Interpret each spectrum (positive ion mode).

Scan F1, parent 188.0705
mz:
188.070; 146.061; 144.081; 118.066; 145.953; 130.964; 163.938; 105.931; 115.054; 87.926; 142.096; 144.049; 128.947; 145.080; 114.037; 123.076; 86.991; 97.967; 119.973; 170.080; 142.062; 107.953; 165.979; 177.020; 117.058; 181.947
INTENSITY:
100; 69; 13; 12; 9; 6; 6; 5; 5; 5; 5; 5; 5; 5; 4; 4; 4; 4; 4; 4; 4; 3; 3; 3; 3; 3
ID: Composition C11H10NO2+; not identified further. Retention 1.5 min.
Annotated peaks: 115.054: C9H7+ loss of C2H3NO2 | 118.066: C8H8N+ loss of C3H2O2 | 144.081: C10H10N+ loss of CO2 | 146.061: C9H8NO+ loss of C2H2O | 188.070: C11H10NO2+ (precursor)

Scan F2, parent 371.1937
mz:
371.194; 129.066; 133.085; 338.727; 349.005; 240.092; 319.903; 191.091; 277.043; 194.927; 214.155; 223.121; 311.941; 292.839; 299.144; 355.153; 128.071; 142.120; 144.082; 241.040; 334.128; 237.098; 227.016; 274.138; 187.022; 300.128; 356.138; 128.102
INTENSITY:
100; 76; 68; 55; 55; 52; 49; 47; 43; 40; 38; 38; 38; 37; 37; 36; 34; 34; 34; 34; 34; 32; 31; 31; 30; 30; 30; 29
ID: Unassigned. Retention 2.3 min.

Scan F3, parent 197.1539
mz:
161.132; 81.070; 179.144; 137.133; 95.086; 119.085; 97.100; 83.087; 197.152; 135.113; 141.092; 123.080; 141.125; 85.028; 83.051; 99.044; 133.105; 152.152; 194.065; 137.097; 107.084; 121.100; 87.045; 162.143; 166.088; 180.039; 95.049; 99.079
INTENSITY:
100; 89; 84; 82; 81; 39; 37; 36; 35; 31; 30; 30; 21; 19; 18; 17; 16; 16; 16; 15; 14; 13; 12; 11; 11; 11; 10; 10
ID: Composition C12H21O2+; not identified further. Retention 5.2 min.
Annotated peaks: 81.070: C6H9+ loss of C6H12O2 | 85.028: C4H5O2+ loss of C8H16 | 87.045: C4H7O2+ loss of C8H14 | 95.049: C6H7O+ loss of C6H14O | 95.086: C7H11+ loss of C5H10O2 | 97.100: C7H13+ loss of C5H8O2 | 99.044: C5H7O2+ loss of C7H14 | 119.085: C9H11+ loss of C3H10O2 | 121.100: C9H13+ loss of C3H8O2 | 123.080: C8H11O+ loss of C4H10O | 137.097: C9H13O+ loss of C3H8O | 137.133: C10H17+ loss of C2H4O2 | 161.132: C12H17+ loss of 2 H2O | 197.152: C12H21O2+ (precursor)

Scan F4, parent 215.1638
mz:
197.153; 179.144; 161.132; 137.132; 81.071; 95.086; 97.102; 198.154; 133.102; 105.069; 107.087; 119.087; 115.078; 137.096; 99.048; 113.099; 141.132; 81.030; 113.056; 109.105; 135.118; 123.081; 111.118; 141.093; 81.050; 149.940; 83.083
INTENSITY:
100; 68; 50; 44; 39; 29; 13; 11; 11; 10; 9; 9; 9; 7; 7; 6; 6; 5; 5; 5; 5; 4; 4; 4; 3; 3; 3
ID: Composition C12H23O3+; not identified further. This ion alone may not settle the call. Retention 5.2 min.
Annotated peaks: 81.071: C6H9+ loss of C6H14O3 | 95.086: C7H11+ loss of C5H12O3 | 97.102: C7H13+ loss of C5H10O3 | 105.069: C8H9+ loss of C4H14O3 | 133.102: C10H13+ loss of C2H10O3 | 137.096: C9H13O+ loss of C3H10O2 | 137.132: C10H17+ loss of C2H6O3 | 161.132: C12H17+ loss of 3 H2O | 179.144: C12H19O+ loss of 2 H2O | 197.153: C12H21O2+ loss of H2O

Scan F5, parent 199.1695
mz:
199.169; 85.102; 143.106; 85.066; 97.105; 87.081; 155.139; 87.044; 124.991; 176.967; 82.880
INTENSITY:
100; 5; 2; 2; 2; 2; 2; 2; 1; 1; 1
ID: Ion C12H23O2+, likely [M+H]+ of C12H22O2; structure open. Retention 5.5 min.
Possible structures for C12H22O2 [M+H]+ (probability): 2,6-Dimethyl-5-heptenal propyleneglycol acetal, CC(C)=CCCC(C)C1OCC(C)O1, p=29% | none of these, p=71%
Annotated peaks: 85.102: C6H13+ loss of C6H10O2 | 87.044: C4H7O2+ loss of C8H16 | 87.081: C5H11O+ loss of C7H12O | 143.106: C8H15O2+ loss of C4H8 | 199.169: C12H23O2+ (precursor)

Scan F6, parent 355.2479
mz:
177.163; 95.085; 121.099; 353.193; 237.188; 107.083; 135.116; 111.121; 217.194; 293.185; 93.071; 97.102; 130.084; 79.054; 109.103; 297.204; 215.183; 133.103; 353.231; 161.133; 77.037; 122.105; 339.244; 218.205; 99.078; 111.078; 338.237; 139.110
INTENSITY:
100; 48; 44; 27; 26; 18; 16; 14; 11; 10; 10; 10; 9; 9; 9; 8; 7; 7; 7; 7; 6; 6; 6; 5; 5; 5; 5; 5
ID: Composition C20H35O5+; not identified further. Retention 5.7 min.
Annotated peaks: 79.054: C6H7+ | 95.085: C7H11+ | 97.102: C7H13+ | 161.133: C12H17+ loss of C8H18O5 | 177.163: C13H21+ loss of C7H14O5 | 217.194: C16H25+ loss of C4H10O5

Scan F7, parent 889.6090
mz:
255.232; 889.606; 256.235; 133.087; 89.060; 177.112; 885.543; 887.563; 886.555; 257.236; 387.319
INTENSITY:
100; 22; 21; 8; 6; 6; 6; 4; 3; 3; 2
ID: Composition C44H89O17+; not identified further. This ion alone may not settle the call. Retention 6.8 min.
Annotated peaks: 89.060: C4H9O2+ | 177.112: C8H17O4+ | 255.232: C16H31O2+ | 889.606: C44H89O17+ (precursor)

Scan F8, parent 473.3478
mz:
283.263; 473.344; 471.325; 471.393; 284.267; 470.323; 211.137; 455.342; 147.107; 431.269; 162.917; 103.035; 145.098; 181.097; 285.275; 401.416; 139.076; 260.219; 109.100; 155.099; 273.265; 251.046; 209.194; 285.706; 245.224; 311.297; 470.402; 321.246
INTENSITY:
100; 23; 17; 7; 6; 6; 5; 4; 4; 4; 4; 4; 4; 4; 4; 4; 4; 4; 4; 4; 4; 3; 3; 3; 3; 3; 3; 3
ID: Composition C26H49O7+; not identified further. This ion alone may not settle the call. Retention 7.5 min.
Annotated peaks: 283.263: C18H35O2+ loss of C8H14O5 | 473.344: C26H49O7+ (precursor)

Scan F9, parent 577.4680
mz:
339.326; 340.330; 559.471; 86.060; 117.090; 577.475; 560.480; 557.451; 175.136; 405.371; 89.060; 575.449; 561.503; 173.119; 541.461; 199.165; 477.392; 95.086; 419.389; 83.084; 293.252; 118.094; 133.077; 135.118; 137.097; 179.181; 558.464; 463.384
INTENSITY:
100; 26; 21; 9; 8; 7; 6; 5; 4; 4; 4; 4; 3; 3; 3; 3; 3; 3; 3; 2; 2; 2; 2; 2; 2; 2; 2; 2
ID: Ion C32H65O8+, likely [M+H]+ of C32H64O8; structure open. Retention 8.6 min.
Possible structures for C32H64O8 [M+H]+ (probability): CCCCCCCCCCCCCCCCCC(=O)OCCCCOCCOCCOCCOCCOCCO, p=19% | CCCCCCCCCCCCCCCCCCCC(=O)OCCOCCOCCOCCOCCOCCO (in silico), p=13% | CCCCCCCCC=CCCCCCCCCOCCOCCOCCOCCOCCOCCOCCO, p=3% | none of these, p=65%
Annotated peaks: 339.326: C22H43O2+ | 577.475: C32H65O8+ (precursor)

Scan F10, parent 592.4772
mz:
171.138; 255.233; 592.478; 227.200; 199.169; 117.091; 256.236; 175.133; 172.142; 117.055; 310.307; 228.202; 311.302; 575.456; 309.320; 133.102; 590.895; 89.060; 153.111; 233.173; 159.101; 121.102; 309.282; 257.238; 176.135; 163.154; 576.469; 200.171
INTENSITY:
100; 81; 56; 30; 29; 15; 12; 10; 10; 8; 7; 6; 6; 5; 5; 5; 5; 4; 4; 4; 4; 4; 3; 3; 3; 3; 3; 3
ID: Ion C32H66NO8+, likely [M+NH4]+ of C32H62O8; structure open. Retention 8.7 min.
Possible structures for C32H62O8 [M+NH4]+ (probability): CCCCCCCCCCCCCC(=O)OCCOCCOCCOCCOCCOC(=O)CCCCCCC (in silico), p=20% | CCCCCCCCCCCC(=O)OCCOCCOCCOCCOCCOC(=O)CCCCCCCCC, p=4% | none of these, p=76%
Annotated peaks: 117.055: C5H9O3+ | 117.091: C6H13O2+ | 133.102: C10H13+ | 171.138: C10H19O2+ | 175.133: C9H19O3+ | 199.169: C12H23O2+ | 227.200: C14H27O2+ | 592.478: C32H66NO8+ (precursor)

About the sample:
Sample origin: Homo sapiens
MS platform: maXis impact HD
Material: stool (fecal swab)
Extract: 90% ethanol-water
Method: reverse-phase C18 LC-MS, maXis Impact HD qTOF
Dataset: American Gut Phase 1 - Metabolomics
Tags: human, stool, fecal, metabolome
MassIVE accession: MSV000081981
